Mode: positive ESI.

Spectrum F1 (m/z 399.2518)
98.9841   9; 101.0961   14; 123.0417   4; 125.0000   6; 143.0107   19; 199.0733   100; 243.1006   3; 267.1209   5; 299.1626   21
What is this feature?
Level 3: C18H39O7P | [M+H]+ | Tri(butoxyethyl)phosphate or isomer | CCCCOCCOP(=O)(OCCOCCCC)OCCOCCCC. (Organic acids and derivatives > Organic phosphoric acids and derivatives). Elutes at 5.9 min.
Annotated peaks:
98.9841 H4O4P+
101.0961 C6H13O+
125.0000 C2H6O4P+
143.0107 C2H8O5P+
199.0733 C6H16O5P+
299.1626 C12H28O6P+

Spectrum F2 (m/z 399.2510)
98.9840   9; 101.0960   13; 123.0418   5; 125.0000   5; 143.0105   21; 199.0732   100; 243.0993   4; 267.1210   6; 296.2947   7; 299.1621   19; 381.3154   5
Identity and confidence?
Formula C18H39O7P, ion [M+H]+. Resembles Tri(butoxyethyl)phosphate (C(CC)COCCOP(=O)(OCCOCCCC)OCCOCCCC) but not peak for peak; possibly an isomer. (Organic phosphoric acids and derivatives). Elutes at 7.4 min.
Annotated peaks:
125.0000 C2H6O4P+
143.0105 C2H8O5P+
199.0732 C6H16O5P+
243.0993 C8H20O6P+
299.1621 C12H28O6P+

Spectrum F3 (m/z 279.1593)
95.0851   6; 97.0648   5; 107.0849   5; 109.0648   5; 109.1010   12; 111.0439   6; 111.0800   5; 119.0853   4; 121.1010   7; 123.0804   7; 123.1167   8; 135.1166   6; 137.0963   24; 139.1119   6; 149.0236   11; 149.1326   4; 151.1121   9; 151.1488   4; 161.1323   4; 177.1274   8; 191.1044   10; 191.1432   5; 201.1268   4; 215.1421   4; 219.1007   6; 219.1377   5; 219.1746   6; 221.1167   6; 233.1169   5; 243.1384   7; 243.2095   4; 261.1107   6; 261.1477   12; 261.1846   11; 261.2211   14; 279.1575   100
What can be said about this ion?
Composition C16H23O4+; not identified further. Elutes at 11.7 min.
Annotated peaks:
95.0851 C7H11+
97.0648 C6H9O+
107.0849 C8H11+
109.0648 C7H9O+
109.1010 C8H13+
111.0439 C6H7O2+
111.0800 C7H11O+
119.0853 C9H11+
121.1010 C9H13+
123.0804 C8H11O+
123.1167 C9H15+
135.1166 C10H15+
137.0963 C9H13O+
139.1119 C9H15O+
149.0236 C8H5O3+
149.1326 C11H17+
151.1121 C10H15O+
151.1488 C11H19+
161.1323 C12H17+
177.1274 C12H17O+
191.1432 C13H19O+ loss of C3H4O3
201.1268 C14H17O+ loss of C2H6O3
215.1421 C15H19O+ loss of CH2O2 + H2O
219.1007 C13H15O3+ loss of C3H8O
219.1377 C14H19O2+ loss of C2H4O2
221.1167 C13H17O3+ loss of C3H6O
233.1169 C14H17O3+ loss of C2H6O
243.1384 C16H19O2+ loss of 2 H2O
261.1477 C16H21O3+ loss of H2O
279.1575 C16H23O4+ precursor

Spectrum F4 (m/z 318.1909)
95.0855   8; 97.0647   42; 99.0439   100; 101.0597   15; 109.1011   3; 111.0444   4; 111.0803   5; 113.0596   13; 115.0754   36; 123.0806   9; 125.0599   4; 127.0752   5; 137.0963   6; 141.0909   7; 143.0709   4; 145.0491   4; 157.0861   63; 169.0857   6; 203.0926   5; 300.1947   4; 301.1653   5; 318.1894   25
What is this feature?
Composition C15H28NO6+; not identified further. Elutes at 14.0 min.
Annotated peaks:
95.0855 C7H11+
97.0647 C6H9O+
99.0439 C5H7O2+
101.0597 C5H9O2+
111.0444 C6H7O2+
111.0803 C7H11O+
113.0596 C6H9O2+
115.0754 C6H11O2+
123.0806 C8H11O+
127.0752 C7H11O2+
137.0963 C9H13O+
141.0909 C8H13O2+
143.0709 C7H11O3+
145.0491 C6H9O4+
157.0861 C8H13O3+
169.0857 C9H13O3+
301.1653 C15H25O6+ loss of NH3
318.1894 C15H28NO6+ precursor

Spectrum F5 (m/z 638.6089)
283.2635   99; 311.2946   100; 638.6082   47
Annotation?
Composition C40H80NO4+; not identified further. Elutes at 23.9 min.
Annotated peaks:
283.2635 C18H35O2+
311.2946 C20H39O2+
638.6082 C40H80NO4+ precursor

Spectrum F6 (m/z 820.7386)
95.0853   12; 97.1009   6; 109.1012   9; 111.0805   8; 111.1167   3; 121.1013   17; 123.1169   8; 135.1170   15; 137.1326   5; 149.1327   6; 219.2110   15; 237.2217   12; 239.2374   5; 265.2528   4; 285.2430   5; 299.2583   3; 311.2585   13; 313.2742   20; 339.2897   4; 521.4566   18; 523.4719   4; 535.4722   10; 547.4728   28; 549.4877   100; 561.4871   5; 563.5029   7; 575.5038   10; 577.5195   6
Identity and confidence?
[M+NH4]+ of TG 48:2, C51H94O6 (rule-based lipid annotation). Only the total of carbons and double bonds is known. Elutes at 27.4 min.
Annotated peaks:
95.0853 C7H11+
97.1009 C7H13+
109.1012 C8H13+
111.0805 C7H11O+
121.1013 C9H13+
123.1169 C9H15+
135.1170 C10H15+
137.1326 C10H17+
149.1327 C11H17+
219.2110 C16H27+
237.2217 C16H29O+
239.2374 C16H31O+
285.2430 C17H33O3+
311.2585 C19H35O3+
313.2742 C19H37O3+
521.4566 C33H61O4+
535.4722 C34H63O4+
547.4728 C35H63O4+
549.4877 C35H65O4+
561.4871 C36H65O4+
563.5029 C36H67O4+
575.5038 C37H67O4+
577.5195 C37H69O4+

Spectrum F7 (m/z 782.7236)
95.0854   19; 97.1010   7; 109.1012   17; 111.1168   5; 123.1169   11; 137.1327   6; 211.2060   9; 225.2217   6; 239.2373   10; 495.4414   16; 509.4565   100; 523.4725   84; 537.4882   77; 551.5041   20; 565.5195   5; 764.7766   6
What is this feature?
triacylglycerol; TG 45:0; C48H92O6; [M+NH4]+. Elutes at 27.4 min.
Annotated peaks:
95.0854 C7H11+
97.1010 C7H13+
109.1012 C8H13+
111.1168 C8H15+
123.1169 C9H15+
137.1327 C10H17+
211.2060 C14H27O+
225.2217 C15H29O+
239.2373 C16H31O+
495.4414 C31H59O4+
509.4565 C32H61O4+
523.4725 C33H63O4+
537.4882 C34H65O4+
551.5041 C35H67O4+
565.5195 C36H69O4+

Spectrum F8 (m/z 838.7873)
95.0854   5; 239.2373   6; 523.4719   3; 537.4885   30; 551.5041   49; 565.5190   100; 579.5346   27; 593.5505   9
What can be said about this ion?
triacylglycerol; TG 49:0; C52H100O6; [M+NH4]+. Sum composition; the individual chains are not resolved. Elutes at 28.6 min.
Annotated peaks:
95.0854 C7H11+
239.2373 C16H31O+
537.4885 C34H65O4+
551.5041 C35H67O4+
565.5190 C36H69O4+
579.5346 C37H71O4+
593.5505 C38H73O4+

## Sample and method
MS platform: LTQ Velos ETD
Run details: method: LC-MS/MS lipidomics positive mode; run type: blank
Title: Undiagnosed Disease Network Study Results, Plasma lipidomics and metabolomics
